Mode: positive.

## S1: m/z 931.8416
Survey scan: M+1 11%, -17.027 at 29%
81.0701 100 C6H9+
95.0859 100 C7H11+
633.5759 90 C36H77N2O6+
632.5667 88 C40H74NO4+
634.5814 74 C40H76NO4+
109.1014 71 C8H13+
83.0858 69 C6H11+
631.5577 68 C40H73NO4+•
67.0546 63 C5H7+
97.1015 50 C7H13+
602.5209 49
121.1020 44 C9H13+
69.0702 40 C5H9+
603.5259 38 C38H69NO4+•
135.1173 37 C10H15+
96.0891 32
630.5511 32 C40H72NO4+
604.5325 31 C38H70NO4+
123.1171 31 C9H15+
71.0858 30 C5H11+
601.5092 29 C38H67NO4+•
91.9540 28
82.0733 27
605.5432 23 C38H71NO4+•
124.1206 22
98.1048 22
149.1331 21 C11H17+
85.1014 21 C6H13+
Identity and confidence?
The ion is C58H111N2O6+. This ion alone may not settle the call. tR 1273 s. Collision energy 27.5.

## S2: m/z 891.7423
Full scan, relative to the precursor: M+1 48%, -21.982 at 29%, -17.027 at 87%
891.7432 100 precursor
611.5020 21
589.5201 16
621.4883 15 C39H66NaO4+
91.9512 12
264.2709 6
109.1018 6 C8H13+
95.0864 6 C7H11+
99.0828 5
599.5047 5
81.0704 5 C6H9+
398.8384 4
257.8591 4
187.1351 4
69.0704 3 C5H9+
What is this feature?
Likely formula C56H100O6 ([M+Na]+, ion C56H100NaO6+). Class: Glycerolipids. tR 1240 s. Collision energy 27.5.

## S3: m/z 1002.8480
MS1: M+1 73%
95.0858 100 C7H11+
81.0702 92 C6H9+
119.0859 83 C9H11+
91.0544 74 C7H7+
121.1016 69 C9H13+
203.1799 64 C15H23+
93.0702 62 C7H9+
105.0703 60 C8H9+
133.1018 59 C10H13+
131.0859 57 C10H11+
109.1014 54 C8H13+
341.3077 51 C21H41O3+
117.0703 51 C9H9+
655.5677 45 C43H75O4+
79.0544 45 C6H7+
107.0861 44 C8H11+
681.5833 37 C45H77O4+
145.1013 36 C11H13+
83.0858 33 C6H11+
123.1170 33 C9H15+
135.1176 32 C10H15+
147.1172 31 C11H15+
159.1178 28 C12H15+
97.1017 28 C7H13+
71.0858 27 C5H11+
157.1019 25 C12H13+
173.1337 25 C13H17+
171.1176 23 C13H15+
Which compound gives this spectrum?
Likely formula C65H108O6 ([M+NH4]+, ion C65H112NO6+). tR 1256 s. Collision energy 27.5.

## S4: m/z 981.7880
95.0860 100 C7H11+
81.0701 96 C6H9+
981.7920 68 precursor
109.1015 61 C8H13+
97.1015 56 C7H13+
83.0857 55 C6H11+
93.0702 53 C7H9+
121.1014 49 C9H13+
69.0702 49 C5H9+
605.5426 47
107.0859 43 C8H11+
135.1176 40 C10H15+
82.0735 39
682.5770 38
681.5753 35
131.0857 35 C10H11+
604.5363 33
96.0890 33
79.0545 32 C6H7+
123.1174 31 C9H15+
91.0541 30 C7H7+
119.0862 30 C9H11+
340.2928 27
91.9512 26
122.1049 26
133.1018 25 C10H13+
105.0701 25 C8H9+
339.2903 24
What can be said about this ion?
Ion formula probably C63H106NaO6+. tR 1259 s. Collision energy 27.5.

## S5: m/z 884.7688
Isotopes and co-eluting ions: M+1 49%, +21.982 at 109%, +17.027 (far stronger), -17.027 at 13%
95.0859 100 C7H11+
81.0702 76 C6H9+
91.9533 62
563.5048 62 C36H67O4+
83.0858 61 C6H11+
577.5220 51 C37H69O4+
67.0546 49 C5H7+
121.1015 46 C9H13+
109.1018 46 C8H13+
71.0859 44 C5H11+
97.1016 38 C7H13+
69.0702 38 C5H9+
135.1172 36 C10H15+
123.1172 36 C9H15+
587.5040 33 C38H67O4+
85.1014 29 C6H13+
203.1800 28 C15H23+
93.0701 27 C7H9+
107.0861 26 C8H11+
119.0860 26 C9H11+
133.1017 24 C10H13+
611.5007 23
149.1330 22 C11H17+
131.0862 20 C10H11+
147.1172 18 C11H15+
537.4890 18 C34H65O4+
585.4868 18 C38H65O4+
175.1487 18 C13H19+
Best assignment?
triacylglycerol; TG 53:5; C56H98O6; [M+NH4]+. Sum composition; the individual chains are not resolved. tR 1230 s. Collision energy 27.5.

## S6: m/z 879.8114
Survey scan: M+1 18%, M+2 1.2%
579.5276 100
580.5322 84 C36H70NO4+
578.5221 64
605.5421 60 C38H71NO4+•
606.5458 60 C38H72NO4+
95.0858 55 C7H11+
81.0703 44 C6H9+
83.0857 42 C6H11+
109.1015 35 C8H13+
577.5173 32
71.0858 32 C5H11+
604.5396 31
67.0546 30 C5H7+
97.1014 27 C7H13+
69.0701 27 C5H9+
96.0892 24
121.1018 19 C9H13+
123.1171 18 C9H15+
82.0736 18
85.1016 18 C6H13+
266.2570 17
135.1173 16 C10H15+
91.9502 16
110.1051 16
581.5401 15
265.2531 15 C18H33O+
240.2410 15
111.1173 12 C8H15+
Annotation?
The ion is C54H107N2O6+. This ion alone may not settle the call. tR 1269 s. Collision energy 27.5.

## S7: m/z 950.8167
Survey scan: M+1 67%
603.5366 100 C39H71O4+
95.0859 75 C7H11+
81.0701 63 C6H9+
109.1016 43 C8H13+
67.0547 40 C5H7+
121.1016 32 C9H13+
83.0859 31 C6H11+
93.0701 27 C7H9+
97.1015 26 C7H13+
69.0702 24 C5H9+
135.1171 23 C10H15+
91.0547 23 C7H7+
71.0858 21 C5H11+
651.5389 21 C43H71O4+
85.1014 21 C6H13+
133.1016 19 C10H13+
107.0860 19 C8H11+
123.1173 18 C9H15+
119.0859 16 C9H11+
649.5194 15 C43H69O4+
131.0859 14 C10H11+
105.0705 13 C8H9+
339.2900 13 C21H39O3+
79.0545 13 C6H7+
295.2431 12 C22H31+
265.2526 11 C18H33O+
653.5527 11 C43H73O4+
605.5504 11 C39H73O4+
What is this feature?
Lipid: TG 58:7 (C61H104O6, [M+NH4]+). tR 1253 s. Collision energy 27.5.

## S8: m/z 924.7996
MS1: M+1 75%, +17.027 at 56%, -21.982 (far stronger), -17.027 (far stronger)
95.0859 100 C7H11+
577.5197 81 C37H69O4+
81.0701 77 C6H9+
109.1016 53 C8H13+
603.5342 50 C39H71O4+
83.0858 49 C6H11+
67.0547 38 C5H7+
71.0857 37 C5H11+
97.1015 35 C7H13+
69.0702 30 C5H9+
265.2514 29
121.1012 28 C9H13+
123.1175 28 C9H15+
85.1015 28 C6H13+
651.5338 27 C43H71O4+
93.0702 27 C7H9+
133.1015 25 C10H13+
203.1806 25 C15H23+
339.2898 24 C21H39O3+
625.5225 23 C41H69O4+
135.1173 23 C10H15+
119.0861 22 C9H11+
91.9490 22
79.0544 21 C6H7+
107.0859 20 C8H11+
91.0544 20 C7H7+
131.0859 18 C10H11+
579.5302 16
Identity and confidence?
Ion formula probably C59H106NO6+. tR 1261 s. Collision energy 27.5.

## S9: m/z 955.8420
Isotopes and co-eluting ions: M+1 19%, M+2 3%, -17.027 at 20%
95.0859 100 C7H11+
81.0701 94 C6H9+
67.0546 67 C5H7+
109.1015 64 C8H13+
83.0858 59 C6H11+
69.0703 46 C5H9+
121.1017 39 C9H13+
97.1016 37 C7H13+
93.0702 36 C7H9+
71.0859 31 C5H11+
135.1168 31 C10H15+
96.0891 31
91.0544 30 C7H7+
105.0702 29 C8H9+
119.0858 28 C9H11+
107.0860 27 C8H11+
579.5300 27 C39H67N2O+
123.1173 24 C9H15+
131.0861 24 C10H11+
656.5688 22
580.5320 21 C36H70NO4+
578.5239 21
605.5430 21 C38H71NO4+•
655.5576 20 C42H73NO4+•
133.1022 20 C10H13+
82.0737 20
341.2963 19 C23H37N2+
110.1055 19
What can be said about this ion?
The ion is C60H111N2O6+. This ion alone may not settle the call. tR 1261 s. Collision energy 27.5.

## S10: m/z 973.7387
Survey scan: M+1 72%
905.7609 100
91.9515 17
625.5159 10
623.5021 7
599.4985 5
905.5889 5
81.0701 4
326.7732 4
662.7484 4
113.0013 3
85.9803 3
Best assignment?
Not annotated. tR 1256 s. Collision energy 27.5.

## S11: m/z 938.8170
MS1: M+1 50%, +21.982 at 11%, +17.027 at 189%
95.0858 100 C7H11+
81.0701 95 C6H9+
617.5521 91 C40H73O4+
109.1016 61 C8H13+
203.1797 55 C15H23+
83.0858 48 C6H11+
97.1015 48 C7H13+
67.0546 47 C5H7+
133.1018 45 C10H13+
121.1017 44 C9H13+
119.0860 42 C9H11+
135.1175 40 C10H15+
123.1173 40 C9H15+
591.5383 36 C38H71O4+
91.0544 35 C7H7+
69.0702 32 C5H9+
71.0858 31 C5H11+
93.0701 31 C7H9+
105.0703 28 C8H9+
107.0858 28 C8H11+
85.1015 26 C6H13+
269.2275 25 C20H29+
355.3232 25 C22H43O3+
264.2692 24 C18H34N+
131.0857 23 C10H11+
337.2733 23 C21H37O3+
79.0545 22 C6H7+
91.9544 21
Annotation?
The ion is C60H108NO6+. tR 1253 s. Collision energy 27.5.

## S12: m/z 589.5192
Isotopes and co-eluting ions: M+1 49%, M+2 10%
95.0858 100 C7H11+
81.0702 85 C6H9+
589.5179 65 precursor
57.0704 54 C4H9+
67.0546 53 C5H7+
109.1016 53 C8H13+
83.0857 47 C6H11+
123.1174 37 C9H15+
71.0860 34 C5H11+
85.1015 33 C6H13+
69.0701 33 C5H9+
97.1014 32 C7H13+
135.1171 20 C10H15+
121.1018 19 C9H13+
91.9540 19
93.0702 17 C7H9+
111.1174 12 C8H15+
149.1331 10 C11H17+
137.1336 9 C10H17+
107.0856 9 C8H11+
91.9475 9
133.1019 9 C10H13+
105.0701 8 C8H9+
55.0547 7 C4H7+
163.1502 7
333.6958 7
245.2271 7 C18H29+
161.1326 6 C12H17+
Annotation?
The ion is C38H69O4+. tR 1238 s. Collision energy 27.5.

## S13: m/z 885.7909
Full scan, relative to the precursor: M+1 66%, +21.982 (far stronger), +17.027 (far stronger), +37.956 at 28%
95.0859 100 C7H11+
81.0702 75 C6H9+
109.1016 70 C8H13+
83.0858 62 C6H11+
97.1016 58 C7H13+
601.5198 57
71.0858 56
885.7861 53 precursor
67.0546 50 C5H7+
603.5374 45 C39H71O4+
69.0702 44 C5H9+
545.4948 36
121.1017 35 C9H13+
123.1173 34 C9H15+
85.1015 34
341.3060 31
111.1171 30 C8H15+
527.4856 29
135.1172 29 C10H15+
137.1330 20
265.2536 19 C18H33O+
93.0703 19
149.1330 18 C11H17+
339.2901 18
605.5493 15
107.0861 13
133.1016 12
263.2383 12
Best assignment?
[M+H]+ of C57H104O6. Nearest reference: TG 54:3; the fit is partial. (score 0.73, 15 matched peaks). tR 1270 s. Collision energy 27.5.

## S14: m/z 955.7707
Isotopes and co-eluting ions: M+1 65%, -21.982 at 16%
955.7750 100 precursor
623.5036 16
673.5182 12
675.5328 11
81.0702 6 C6H9+
95.0857 6 C7H11+
601.5236 5 C39H69O4+
651.5370 5
653.5551 5 C43H73O4+
109.1018 4 C8H13+
67.0547 4 C5H7+
91.9486 3
123.1175 3 C9H15+
93.0703 2 C7H9+
91.9548 2
69.0701 2 C5H9+
119.0864 2 C9H11+
355.2631 2
83.0860 2 C6H11+
135.1173 2 C10H15+
121.1016 2 C9H13+
91.0547 2 C7H7+
79.0546 2 C6H7+
105.0704 1 C8H9+
763.9047 1
771.8097 1
422.3239 1
97.1014 1 C7H13+
Identity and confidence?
Likely formula C61H104O6 ([M+Na]+, ion C61H104NaO6+). tR 1235 s. Collision energy 27.5.

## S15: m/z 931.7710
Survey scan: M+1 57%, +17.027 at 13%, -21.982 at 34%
931.7741 100 precursor
649.5193 14
651.5345 13
91.9523 10
627.5370 7
629.5541 7
81.0701 7 C6H9+
95.0860 5 C7H11+
621.4893 5
67.0547 5 C5H7+
83.0859 5 C6H11+
625.5225 4
623.5051 4
123.1177 3 C9H15+
109.1023 3 C8H13+
601.5195 3
121.1018 3 C9H13+
599.5067 3
603.5406 3 C39H71O4+
135.1176 3 C10H15+
97.1016 3 C7H13+
74.0602 2
69.0701 2 C5H9+
93.0705 2 C7H9+
107.0859 1 C8H11+
886.0386 1
263.2373 1
163.1502 1
Annotation?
Likely formula C59H104O6 ([M+Na]+, ion C59H104NaO6+). tR 1248 s. Collision energy 27.5.

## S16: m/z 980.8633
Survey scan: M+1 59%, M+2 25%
95.0859 100 C7H11+
681.5831 90 C45H77O4+
81.0701 80 C6H9+
603.5365 68 C39H71O4+
121.1015 59 C9H13+
109.1018 58 C8H13+
135.1172 49 C10H15+
83.0859 47 C6H11+
97.1014 42 C7H13+
69.0702 37 C5H9+
343.3006 36 C24H39O+
265.2534 33 C18H33O+
93.0702 30 C7H9+
123.1171 30 C9H15+
149.1333 28 C11H17+
107.0859 26 C8H11+
339.2905 23 C21H39O3+
631.5684 23 C41H75O4+
105.0700 22 C8H9+
119.0863 19 C9H11+
91.9494 19
111.1177 19 C8H15+
131.0865 18 C10H11+
247.2439 18 C18H31+
133.1020 17 C10H13+
653.5526 17 C43H73O4+
137.1335 17 C10H17+
91.0549 14 C7H7+
What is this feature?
[M+NH4]+ of TG 60:6, C63H110O6 (rule-based lipid annotation). tR 1272 s. Collision energy 27.5.

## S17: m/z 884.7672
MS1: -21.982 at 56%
884.7706 100 precursor
71.0857 13 C5H11+
601.5149 11 C37H70NaO4+
83.0857 9 C6H11+
81.0703 9 C6H9+
627.5290 9
69.0703 8 C5H9+
97.1018 8 C7H13+
85.1016 8 C6H13+
91.9528 7
109.1018 7 C8H13+
95.0861 7 C7H11+
600.5091 6
580.5356 6 C36H70NO4+
628.5286 5 C38H71NNaO4+
602.5148 5
578.5287 5 C38H69NNaO+
605.5427 4 C38H71NO4+•
579.5262 4
606.5502 4 C38H72NO4+
67.0547 4 C5H7+
604.5328 4
93.0708 3 C7H9+
626.5220 3 C39H71NaO4+•
203.1815 3 C15H23+
121.1015 3 C9H13+
688.6047 3
728.1149 2
Identity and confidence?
The ion is C54H103NNaO6+. This ion alone may not settle the call. tR 1270 s. Collision energy 27.5.

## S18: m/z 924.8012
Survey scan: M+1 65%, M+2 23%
95.0858 100 C7H11+
604.5392 90
81.0701 85 C6H9+
339.2902 65 C21H39O3+
109.1015 57 C8H13+
121.1016 54 C9H13+
67.0546 51 C5H7+
135.1174 50 C10H15+
603.5334 49 C39H71O4+
83.0857 47 C6H11+
69.0702 45 C5H9+
119.0860 44 C9H11+
203.1801 42 C15H23+
97.1014 41 C7H13+
93.0703 39 C7H9+
91.9536 38
626.5208 35 C40H68NO4+
340.2928 34
91.0546 33 C7H7+
107.0859 31 C8H11+
123.1172 29 C9H15+
133.1017 28 C10H13+
265.2523 25 C18H33O+
79.0545 24 C6H7+
576.5076 22
149.1330 21 C11H17+
287.2374 20 C20H31O+
105.0705 20 C8H9+
What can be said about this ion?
The ion is C59H106NO6+. Class: Glycerolipids. tR 1238 s. Collision energy 27.5.

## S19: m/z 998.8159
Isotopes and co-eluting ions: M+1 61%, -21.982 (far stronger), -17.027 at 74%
930.7636 100 C60H100NO6+ (C5H8 lost)
651.5382 38 C43H71O4+
95.0859 33 C7H11+
81.0701 31 C6H9+
91.0545 25 C7H7+
131.0858 22 C10H11+
91.9503 21
93.0701 20 C7H9+
105.0703 18 C8H9+
79.0545 17 C6H7+
119.0861 16 C9H11+
109.1016 16 C8H13+
133.1016 15 C10H13+
121.1016 15 C9H13+
135.1173 12 C10H15+
107.0860 12 C8H11+
83.0857 11 C6H11+
117.0706 10 C9H9+
145.1018 10 C11H13+
123.1175 9 C9H15+
69.0702 9 C5H9+
143.0860 9 C11H11+
339.2901 9 C21H39O3+
85.1016 9 C6H13+
147.1173 8 C11H15+
97.1014 7 C7H13+
648.5063 7
161.1335 7 C12H17+
Which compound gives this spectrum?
The ion is C65H108NO6+. Class: Glycerolipids. tR 1233 s. Collision energy 27.5.

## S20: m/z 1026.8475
95.0858 100 C7H11+
81.0702 90
91.0545 76 C7H7+
93.0702 69 C7H9+
339.2907 64 C21H39O3+
121.1016 62 C9H13+
679.5655 61 C45H75O4+
131.0859 61 C10H11+
91.9509 60
119.0860 54 C9H11+
105.0703 52 C8H9+
135.1172 51 C10H15+
109.1017 48 C8H13+
117.0704 47 C9H9+
79.0544 44
651.5365 44 C43H71O4+
184.0735 44
107.0858 44 C8H11+
83.0858 42
145.1015 38 C11H13+
133.1018 35 C10H13+
149.1326 29 C11H17+
159.1179 28 C12H15+
123.1175 28 C9H15+
97.1019 27 C7H13+
203.1807 27 C15H23+
173.1338 24 C13H17+
243.2121 23 C18H27+
Best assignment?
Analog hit: TG 60:10 | [M+NH4]+ | delta +54.0470 | +C4H6. Likely C67H108O6, observed as [M+NH4]+. The formula is firmer than the structure. tR 1240 s. Collision energy 27.5.

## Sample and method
Organism or sample type: Mus musculus
Mass spectrometer: Thermo Q Exactive Orbitrap
Study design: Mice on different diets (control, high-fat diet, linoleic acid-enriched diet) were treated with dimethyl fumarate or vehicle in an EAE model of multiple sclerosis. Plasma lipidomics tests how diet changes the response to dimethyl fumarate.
Treatment: vehicle
Material: blood plasma
Medium: high-fat diet
Sample metadata: chromatography: Reversed phase; Thermo Acclaim C30 (150 x 2.1mm,3um)
Study: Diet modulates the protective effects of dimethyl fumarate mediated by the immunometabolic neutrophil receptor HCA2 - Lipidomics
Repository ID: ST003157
